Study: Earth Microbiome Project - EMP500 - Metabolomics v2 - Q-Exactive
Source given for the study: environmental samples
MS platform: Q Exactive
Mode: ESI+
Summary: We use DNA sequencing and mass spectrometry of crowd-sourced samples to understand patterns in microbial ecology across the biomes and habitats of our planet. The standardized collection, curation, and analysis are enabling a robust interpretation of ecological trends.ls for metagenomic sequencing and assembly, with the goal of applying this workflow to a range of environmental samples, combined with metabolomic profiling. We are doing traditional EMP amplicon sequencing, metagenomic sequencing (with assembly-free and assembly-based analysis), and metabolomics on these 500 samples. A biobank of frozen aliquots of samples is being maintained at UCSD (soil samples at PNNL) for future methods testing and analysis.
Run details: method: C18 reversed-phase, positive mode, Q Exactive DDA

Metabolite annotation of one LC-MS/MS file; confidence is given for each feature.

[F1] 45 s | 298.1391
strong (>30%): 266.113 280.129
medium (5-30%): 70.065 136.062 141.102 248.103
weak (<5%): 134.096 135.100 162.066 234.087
Formula only (level 4): C13H19N3O5, [M+H]+.
Peaks:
m/z 70.065 C4H8N+
m/z 141.102 C7H13N2O+ (loss of C6H7NO4)
m/z 234.087 C11H12N3O3+ (loss of C2H8O2)
m/z 248.103 C12H14N3O3+ (loss of CH6O2)
m/z 266.113 C12H16N3O4+ (loss of CH4O)
m/z 280.129 C13H18N3O4+ (loss of H2O)

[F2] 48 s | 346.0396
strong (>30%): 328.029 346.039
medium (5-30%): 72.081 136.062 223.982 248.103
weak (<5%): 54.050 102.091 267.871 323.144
Precursor ion composition C12H12NO11+; no structure assigned.
Peaks:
m/z 328.029 C12H10NO10+ (loss of H2O)
m/z 346.039 precursor

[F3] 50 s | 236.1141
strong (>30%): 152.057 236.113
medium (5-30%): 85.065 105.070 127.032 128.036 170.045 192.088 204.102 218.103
Ion formula probably C10H14N5O2+. Confidence 0.74.
Peaks:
m/z 85.065 C5H9O+ (loss of C5H5N5O)
m/z 152.057 C5H6N5O+ (loss of C5H8O)
m/z 192.088 C8H10N5O+ (loss of C2H4O)
m/z 218.103 C10H12N5O+ (loss of H2O)
m/z 236.113 precursor

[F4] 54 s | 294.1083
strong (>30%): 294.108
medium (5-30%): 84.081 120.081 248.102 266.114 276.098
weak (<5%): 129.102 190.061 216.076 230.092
Ion formula C13H16N3O5+; adduct and structure open. Confidence 0.99.
Peaks:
m/z 84.081 C5H10N+
m/z 120.081 C8H10N+ (loss of C5H6N2O5)
m/z 190.061 C9H8N3O2+ (loss of C4H8O3)
m/z 216.076 C11H10N3O2+ (loss of C2H6O3)
m/z 230.092 C12H12N3O2+ (loss of CH2O2 + H2O)
m/z 266.114 C12H16N3O4+ (loss of CO)
m/z 276.098 C13H14N3O4+ (loss of H2O)
m/z 294.108 precursor

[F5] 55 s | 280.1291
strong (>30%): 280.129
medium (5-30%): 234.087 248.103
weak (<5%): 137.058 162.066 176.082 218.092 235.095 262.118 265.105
Ion formula C13H18N3O4+; adduct and structure open. Confidence 0.95.
Peaks:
m/z 137.058 C6H7N3O+•
m/z 162.066 C8H8N3O+ (loss of C5H10O3)
m/z 176.082 C9H10N3O+ (loss of C4H8O3)
m/z 218.092 C11H12N3O2+ (loss of C2H6O2)
m/z 234.087 C11H12N3O3+ (loss of C2H6O)
m/z 235.095 C11H13N3O3+•
m/z 248.103 C12H14N3O3+ (loss of CH4O)
m/z 262.118 C13H16N3O3+ (loss of H2O)
m/z 265.105 C12H15N3O4+•
m/z 280.129 precursor

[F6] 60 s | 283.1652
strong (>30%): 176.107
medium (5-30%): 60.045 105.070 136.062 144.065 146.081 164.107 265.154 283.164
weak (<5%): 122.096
C14H23N2O4+; most likely C14H22N2O4 as [M+H]+. No structure assigned. Confidence 0.70.
Peaks:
m/z 60.045 C2H6NO+
m/z 105.070 C8H9+ (loss of C6H14N2O4)
m/z 144.065 C6H10NO3+ (loss of C8H13NO)
m/z 146.081 C6H12NO3+ (loss of C8H11NO)
m/z 164.107 C10H14NO+ (loss of C4H9NO3)
m/z 176.107 C11H14NO+ (loss of C3H9NO3)
m/z 265.154 C14H21N2O3+ (loss of H2O)
m/z 283.164 precursor

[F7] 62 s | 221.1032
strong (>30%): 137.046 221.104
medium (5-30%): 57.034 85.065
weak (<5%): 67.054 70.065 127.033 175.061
Ion formula probably C10H13N4O2+. Class: Imidazopyrimidines. Confidence 0.84.
Peaks:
m/z 57.034 C3H5O+ (loss of C7H8N4O)
m/z 85.065 C5H9O+ (loss of C5H4N4O)
m/z 137.046 C5H5N4O+ (loss of C5H8O)
m/z 221.104 precursor

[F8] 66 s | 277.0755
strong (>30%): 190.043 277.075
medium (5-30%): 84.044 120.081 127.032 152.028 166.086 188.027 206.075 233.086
C12H13N4O2S+; most likely C12H12N4O2S as [M+H]+. No structure assigned. Confidence 0.81.
Structure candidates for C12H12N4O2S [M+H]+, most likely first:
O=C1OCC2CN(c3ncnc4sccc34)CCN12, p=40%
none of these, p=60%
Peaks:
m/z 84.044 C4H6NO+ (loss of C8H7N3OS)
m/z 120.081 C8H10N+ (loss of C4H3N3O2S)
m/z 127.032 C5H7N2S+ (loss of C7H6N2O2)
m/z 152.028 C6H6N3S+ (loss of C6H7NO2)
m/z 188.027 C9H6N3S+ (loss of C3H7NO2)
m/z 190.043 C9H8N3S+ (loss of C3H5NO2)
m/z 206.075 C10H12N3S+ (loss of C2HNO2)
m/z 233.086 C11H13N4S+ (loss of CO2)
m/z 277.075 precursor

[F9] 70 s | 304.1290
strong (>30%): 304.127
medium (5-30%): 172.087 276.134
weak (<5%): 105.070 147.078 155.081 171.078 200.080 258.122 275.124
Ion formula C15H18N3O4+; adduct and structure open. Confidence 0.99.
Peaks:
m/z 105.070 C8H9+ (loss of C7H9N3O4)
m/z 147.078 C8H9N3+•
m/z 155.081 C7H11N2O2+ (loss of C8H7NO2)
m/z 171.078 C10H9N3+•
m/z 172.087 C10H10N3+ (loss of C5H8O4)
m/z 276.134 C14H18N3O3+ (loss of CO)
m/z 304.127 precursor

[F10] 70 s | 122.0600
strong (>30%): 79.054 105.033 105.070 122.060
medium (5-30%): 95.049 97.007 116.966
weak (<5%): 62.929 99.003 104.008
Ion formula C7H8NO+; adduct and structure open. Class: Benzene and substituted derivatives. Confidence 1.00.
Peaks:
m/z 79.054 C6H7+ (loss of HNCO)
m/z 95.049 C6H7O+ (loss of HCN)
m/z 105.033 C7H5O+ (loss of NH3)
m/z 122.060 precursor

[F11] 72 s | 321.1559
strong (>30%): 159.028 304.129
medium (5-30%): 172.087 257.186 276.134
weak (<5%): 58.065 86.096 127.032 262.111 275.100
Ion formula probably C15H21N4O4+. Another ion of the same compound would help confirm this. Confidence 0.82.
Peaks:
m/z 159.028 C4H5N3O4+•
m/z 172.087 C10H10N3+ (loss of C5H11NO4)
m/z 276.134 C14H18N3O3+ (loss of CH3NO)
m/z 304.129 C15H18N3O4+ (loss of NH3)

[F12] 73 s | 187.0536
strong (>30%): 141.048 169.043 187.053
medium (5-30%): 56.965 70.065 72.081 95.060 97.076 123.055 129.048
C7H11N2O2S+; most likely C7H10N2O2S as [M+H]+. No structure assigned. Confidence 0.94.
Peaks:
m/z 70.065 C4H8N+ (loss of C3H3NO2S)
m/z 72.081 C4H10N+ (loss of C3HNO2S)
m/z 95.060 C5H7N2+ (loss of C2H4O2S)
m/z 97.076 C5H9N2+ (loss of C2H2O2S)
m/z 123.055 C6H7N2O+ (loss of CH4OS)
m/z 129.048 C5H9N2S+ (loss of C2H2O2)
m/z 141.048 C6H9N2S+ (loss of CH2O2)
m/z 169.043 C7H9N2OS+ (loss of H2O)
m/z 187.053 precursor

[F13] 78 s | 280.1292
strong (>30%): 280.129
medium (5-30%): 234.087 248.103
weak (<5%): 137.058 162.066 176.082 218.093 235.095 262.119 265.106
Ion formula C13H18N3O4+; adduct and structure open. Confidence 0.95.
Peaks:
m/z 137.058 C6H7N3O+•
m/z 162.066 C8H8N3O+ (loss of C5H10O3)
m/z 176.082 C9H10N3O+ (loss of C4H8O3)
m/z 218.093 C11H12N3O2+ (loss of C2H6O2)
m/z 234.087 C11H12N3O3+ (loss of C2H6O)
m/z 235.095 C11H13N3O3+•
m/z 248.103 C12H14N3O3+ (loss of CH4O)
m/z 262.119 C13H16N3O3+ (loss of H2O)
m/z 265.106 C12H15N3O4+•
m/z 280.129 precursor

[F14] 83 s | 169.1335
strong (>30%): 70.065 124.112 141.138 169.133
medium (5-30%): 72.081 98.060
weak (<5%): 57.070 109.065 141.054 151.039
Ion formula C9H17N2O+; adduct and structure open. Confidence 1.00.
Peaks:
m/z 70.065 C4H8N+ (loss of C5H9NO)
m/z 72.081 C4H10N+ (loss of C5H7NO)
m/z 98.060 C5H8NO+ (loss of C4H9N)
m/z 124.112 C8H14N+ (loss of CH3NO)
m/z 141.138 C8H17N2+ (loss of CO)
m/z 169.133 precursor

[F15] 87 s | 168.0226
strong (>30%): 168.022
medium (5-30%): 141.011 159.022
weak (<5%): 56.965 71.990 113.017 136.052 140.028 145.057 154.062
No annotation.

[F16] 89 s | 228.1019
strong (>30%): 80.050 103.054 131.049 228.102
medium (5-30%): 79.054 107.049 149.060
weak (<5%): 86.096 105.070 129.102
Ion formula C14H14NO2+; adduct and structure open. Confidence 1.00.
Peaks:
m/z 79.054 C6H7+ (loss of C8H7NO2)
m/z 80.050 C5H6N+ (loss of C9H8O2)
m/z 103.054 C8H7+ (loss of C6H7NO2)
m/z 107.049 C7H7O+ (loss of C7H7NO)
m/z 131.049 C9H7O+ (loss of C5H7NO)
m/z 149.060 C9H9O2+ (loss of C5H5N)
m/z 228.102 precursor

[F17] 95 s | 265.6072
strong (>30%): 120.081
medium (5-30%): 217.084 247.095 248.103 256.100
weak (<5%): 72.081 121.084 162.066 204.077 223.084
Not annotated.

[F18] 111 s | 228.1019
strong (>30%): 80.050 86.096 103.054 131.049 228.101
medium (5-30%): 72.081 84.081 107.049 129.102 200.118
C14H14NO2+; most likely C14H14NO2 as [M]+. No structure assigned. Confidence 0.93.
Structure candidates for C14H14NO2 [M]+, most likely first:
O=C(O)C(Cc1ccccc1)[n+]1ccccc1 (in silico), p=22%
none of these, p=78%
Peaks:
m/z 80.050 C5H6N+ (loss of C9H8O2)
m/z 103.054 C8H7+ (loss of C6H7NO2)
m/z 107.049 C7H7O+ (loss of C7H7NO)
m/z 131.049 C9H7O+ (loss of C5H7NO)
m/z 228.101 precursor

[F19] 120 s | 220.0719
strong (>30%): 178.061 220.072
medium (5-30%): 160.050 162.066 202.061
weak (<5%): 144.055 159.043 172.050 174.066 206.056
C10H10N3O3+; most likely C10H9N3O3 as [M+H]+. No structure assigned. Confidence 0.87.
Peaks:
m/z 144.055 C8H6N3+ (loss of C2H4O3)
m/z 160.050 C8H6N3O+ (loss of C2H4O2)
m/z 162.066 C8H8N3O+ (loss of C2H2O2)
m/z 172.050 C9H6N3O+ (loss of CH4O2)
m/z 174.066 C9H8N3O+ (loss of CH2O2)
m/z 178.061 C8H8N3O2+ (loss of C2H2O)
m/z 202.061 C10H8N3O2+ (loss of H2O)
m/z 206.056 C9H8N3O3+ (loss of CH2)
m/z 220.072 precursor

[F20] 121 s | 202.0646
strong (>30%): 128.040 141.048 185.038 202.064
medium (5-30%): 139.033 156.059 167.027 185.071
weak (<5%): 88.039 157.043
Ion formula C7H12N3O2S+; adduct and structure open. Class: Carboxylic acids and derivatives. Confidence 1.00.
Peaks:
m/z 88.039 C3H6NO2+ (loss of C4H6N2S)
m/z 139.033 C6H7N2S+ (loss of CH5NO2)
m/z 141.048 C6H9N2S+ (loss of CH3NO2)
m/z 156.059 C6H10N3S+ (loss of CH2O2)
m/z 157.043 C6H9N2OS+ (loss of CH3NO)
m/z 167.027 C7H7N2OS+ (loss of H2O + NH3)
m/z 185.038 C7H9N2O2S+ (loss of NH3)
m/z 202.064 precursor

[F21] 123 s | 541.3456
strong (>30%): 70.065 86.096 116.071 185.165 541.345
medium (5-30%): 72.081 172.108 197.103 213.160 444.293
C24H45N8O6+; most likely C24H44N8O6 as [M+H]+. No structure assigned. Class: Polypeptides. Confidence 0.96.
Peaks:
m/z 70.065 C4H8N+
m/z 72.081 C4H10N+
m/z 86.096 C5H12N+
m/z 116.071 C5H10NO2+
m/z 172.108 C7H14N3O2+
m/z 185.165 C10H21N2O+
m/z 213.160 C11H21N2O2+
m/z 444.293 C19H38N7O5+ (loss of C5H7NO)
m/z 541.345 precursor

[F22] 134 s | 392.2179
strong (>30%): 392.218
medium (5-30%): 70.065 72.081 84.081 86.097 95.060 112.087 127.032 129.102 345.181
Ion formula probably C20H30N3O5+. Confidence 0.89.
Peaks:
m/z 70.065 C4H8N+
m/z 72.081 C4H10N+
m/z 84.081 C5H10N+
m/z 86.097 C5H12N+
m/z 95.060 C5H7N2+
m/z 112.087 C5H10N3+
m/z 129.102 C6H13N2O+
m/z 345.181 C19H25N2O4+ (loss of CH5NO)
m/z 392.218 precursor

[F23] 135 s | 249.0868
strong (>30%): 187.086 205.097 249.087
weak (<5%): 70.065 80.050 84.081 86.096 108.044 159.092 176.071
Ion formula C12H13N2O4+; adduct and structure open. Confidence 0.99.
Peaks:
m/z 159.092 C10H11N2+ (loss of C2H2O4)
m/z 176.071 C10H10NO2+ (loss of C2H3NO2)
m/z 187.086 C11H11N2O+ (loss of CH2O3)
m/z 205.097 C11H13N2O2+ (loss of CO2)
m/z 249.087 precursor

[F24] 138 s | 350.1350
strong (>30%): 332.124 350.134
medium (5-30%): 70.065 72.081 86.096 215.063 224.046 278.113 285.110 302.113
Ion formula probably C16H20N3O6+. Confidence 0.81.
Peaks:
m/z 70.065 C4H8N+
m/z 72.081 C4H10N+
m/z 86.096 C5H12N+
m/z 278.113 C13H16N3O4+ (loss of C3H4O2)
m/z 302.113 C15H16N3O4+ (loss of CH4O2)
m/z 332.124 C16H18N3O5+ (loss of H2O)
m/z 350.134 precursor

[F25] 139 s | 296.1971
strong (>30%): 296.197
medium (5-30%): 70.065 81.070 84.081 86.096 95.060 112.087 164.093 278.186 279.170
C15H26N3O3+; most likely C15H25N3O3 as [M+H]+. No structure assigned. Confidence 0.78.
Peaks:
m/z 70.065 C4H8N+
m/z 81.070 C6H9+
m/z 84.081 C5H10N+
m/z 86.096 C5H12N+
m/z 95.060 C5H7N2+
m/z 112.087 C5H10N3+ (loss of C10H16O3)
m/z 278.186 C15H24N3O2+ (loss of H2O)
m/z 279.170 C15H23N2O3+ (loss of NH3)
m/z 296.197 precursor

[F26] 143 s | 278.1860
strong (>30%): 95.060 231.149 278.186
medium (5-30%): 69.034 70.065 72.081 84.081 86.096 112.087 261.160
Ion formula probably C15H24N3O2+. Confidence 0.85.
Peaks:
m/z 69.034 C4H5O+
m/z 70.065 C4H8N+
m/z 72.081 C4H10N+
m/z 84.081 C5H10N+ (loss of C10H14N2O2)
m/z 86.096 C5H12N+ (loss of C10H12N2O2)
m/z 95.060 C5H7N2+ (loss of C10H17NO2)
m/z 112.087 C5H10N3+ (loss of C10H14O2)
m/z 231.149 C14H19N2O+ (loss of CH5NO)
m/z 261.160 C15H21N2O2+ (loss of NH3)
m/z 278.186 precursor

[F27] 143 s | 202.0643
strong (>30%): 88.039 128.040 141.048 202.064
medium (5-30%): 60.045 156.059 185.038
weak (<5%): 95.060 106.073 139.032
Ion formula C7H12N3O2S+; adduct and structure open. Class: Carboxylic acids and derivatives. Confidence 0.97.
Peaks:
m/z 60.045 C2H6NO+ (loss of C5H6N2OS)
m/z 88.039 C3H6NO2+ (loss of C4H6N2S)
m/z 141.048 C6H9N2S+ (loss of CH3NO2)
m/z 156.059 C6H10N3S+ (loss of CH2O2)
m/z 185.038 C7H9N2O2S+ (loss of NH3)
m/z 202.064 precursor

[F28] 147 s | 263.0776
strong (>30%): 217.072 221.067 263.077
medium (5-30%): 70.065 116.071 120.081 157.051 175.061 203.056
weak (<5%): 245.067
C11H11N4O4+; most likely C11H10N4O4 as [M+H]+. No structure assigned. Confidence 0.98.
Peaks:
m/z 120.081 C8H10N+ (loss of C3HN3O4)
m/z 157.051 C8H5N4+ (loss of C3H6O4)
m/z 175.061 C8H7N4O+ (loss of C3H4O3)
m/z 203.056 C9H7N4O2+ (loss of C2H4O2)
m/z 217.072 C10H9N4O2+ (loss of CH2O2)
m/z 221.067 C9H9N4O3+ (loss of C2H2O)
m/z 263.077 precursor

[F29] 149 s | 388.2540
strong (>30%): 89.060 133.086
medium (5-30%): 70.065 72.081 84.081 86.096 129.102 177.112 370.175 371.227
Ion formula C16H38NO9+; adduct and structure open. Class: Organooxygen compounds. Confidence 0.99.
Peaks:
m/z 89.060 C4H9O2+
m/z 133.086 C6H13O3+
m/z 177.112 C8H17O4+
m/z 371.227 C16H35O9+ (loss of NH3)

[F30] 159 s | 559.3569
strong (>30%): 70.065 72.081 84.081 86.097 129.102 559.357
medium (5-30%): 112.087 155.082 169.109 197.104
C24H47N8O7+; most likely C24H46N8O7 as [M+H]+. No structure assigned. Confidence 0.94.
Structure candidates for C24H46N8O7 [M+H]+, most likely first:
CC(C)CC(NC(=O)CNC(=O)C(N)CCCNC(=N)N)C(=O)NC(CC(C)C)C(=O)NC(C(=O)O)C(C)O (in silico), p=6%
CCC(C)C(NC(=O)CNC(=O)C(N)CCCNC(=N)N)C(=O)NC(C(=O)NC(C(=O)O)C(C)O)C(C)CC (in silico), p=4%
none of these, p=90%
Peaks:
m/z 70.065 C4H8N+
m/z 72.081 C4H10N+
m/z 84.081 C5H10N+
m/z 86.097 C5H12N+
m/z 112.087 C5H10N3+
m/z 129.102 C6H13N2O+
m/z 155.082 C7H11N2O2+
m/z 169.109 C7H13N4O+
m/z 197.104 C8H13N4O2+
m/z 559.357 precursor
